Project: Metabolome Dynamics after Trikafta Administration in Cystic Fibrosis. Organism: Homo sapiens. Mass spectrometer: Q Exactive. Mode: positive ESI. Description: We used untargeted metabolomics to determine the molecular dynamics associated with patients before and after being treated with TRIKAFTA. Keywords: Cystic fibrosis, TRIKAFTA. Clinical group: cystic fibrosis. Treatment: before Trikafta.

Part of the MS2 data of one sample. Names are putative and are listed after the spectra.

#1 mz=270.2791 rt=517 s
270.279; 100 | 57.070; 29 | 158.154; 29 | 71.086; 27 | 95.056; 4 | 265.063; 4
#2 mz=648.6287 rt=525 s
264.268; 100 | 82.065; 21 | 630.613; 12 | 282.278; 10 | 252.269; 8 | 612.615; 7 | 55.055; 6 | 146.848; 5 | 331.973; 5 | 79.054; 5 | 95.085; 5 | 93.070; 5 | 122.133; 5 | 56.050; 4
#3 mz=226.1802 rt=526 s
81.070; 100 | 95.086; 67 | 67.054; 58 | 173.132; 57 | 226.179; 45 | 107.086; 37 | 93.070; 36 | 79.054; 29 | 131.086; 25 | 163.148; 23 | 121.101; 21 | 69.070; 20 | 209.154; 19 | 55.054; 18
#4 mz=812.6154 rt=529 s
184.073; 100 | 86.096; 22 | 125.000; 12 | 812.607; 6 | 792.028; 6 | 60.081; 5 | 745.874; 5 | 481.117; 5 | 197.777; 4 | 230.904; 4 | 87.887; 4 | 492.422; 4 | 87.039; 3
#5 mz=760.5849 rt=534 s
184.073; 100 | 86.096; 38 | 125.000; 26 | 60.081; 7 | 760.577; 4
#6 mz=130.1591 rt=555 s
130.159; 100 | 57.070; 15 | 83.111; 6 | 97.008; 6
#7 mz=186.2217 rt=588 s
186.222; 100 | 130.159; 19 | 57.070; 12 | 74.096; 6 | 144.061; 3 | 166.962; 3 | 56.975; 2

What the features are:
1 (270.2791): Ion C17H36NO+, likely [M+H]+ of C17H35NO; structure open.
Structure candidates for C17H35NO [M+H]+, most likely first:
  28% N,N-bis(2-ethylhexyl)formamide, CCCCC(CC)CN(C=O)CC(CC)CCCC
  6% N,N-dioctylformamide, CCCCCCCCN(C=O)CCCCCCCC
  4% N-octylnonanamide, CCCCCCCCNC(=O)CCCCCCCC
  62% not listed
Fragment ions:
  270.279: C17H36NO+ (precursor)
  158.154: C9H20NO+
  71.086: C5H11+
  57.070: C4H9+
2 (648.6287): [M+H]+ of Cer 18:1;O2/24:1, C42H81NO3 (rule-based lipid annotation).
Fragment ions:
  264.268: C18H34N+
  252.269: C17H34N+
  95.085: C7H11+
  93.070: C7H9+
  82.065: C5H8N+
  79.054: C6H7+
  56.050: C3H6N+
  55.055: C4H7+
3 (226.1802): The ion is C13H24NO2+.
Fragment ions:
  226.179: C13H24NO2+ (precursor)
  209.154: C13H21O2+ (loss of NH3)
  173.132: C13H17+ (loss of 2 H2O + NH3)
  163.148: C12H19+ (loss of CH5NO2)
  131.086: C10H11+ (loss of C3H13NO2)
  121.101: C9H13+
  107.086: C8H11+
  95.086: C7H11+
  93.070: C7H9+
  81.070: C6H9+
  79.054: C6H7+
  69.070: C5H9+
  67.054: C5H7+
  55.054: C4H7+
4 (812.6154): Level 3: PC 38:3 | C46H86NO8P | [M+H]+.
Fragment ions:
  812.607: C46H87NO8P+ (precursor)
  184.073: C5H15NO4P+
  125.000: C2H6O4P+
  86.096: C5H12N+
  60.081: C3H10N+
5 (760.5849): Fragments are those of a phosphatidylcholine. Mass fits PC 34:1, C42H82NO8P, as [M+H]+.
Fragment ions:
  760.577: C42H83NO8P+ (precursor)
  184.073: C5H15NO4P+
  125.000: C2H6O4P+
  86.096: C5H12N+
  60.081: C3H10N+
6 (130.1591): The ion is C8H20N+. Likely class: Organonitrogen compounds.
Fragment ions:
  130.159: C8H20N+ (precursor)
  57.070: C4H9+ (loss of C4H11N)
7 (186.2217): The ion is C12H28N+. Likely class: Organonitrogen compounds.
Fragment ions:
  186.222: C12H28N+ (precursor)
  130.159: C8H20N+ (loss of C4H8)
  74.096: C4H12N+
  57.070: C4H9+
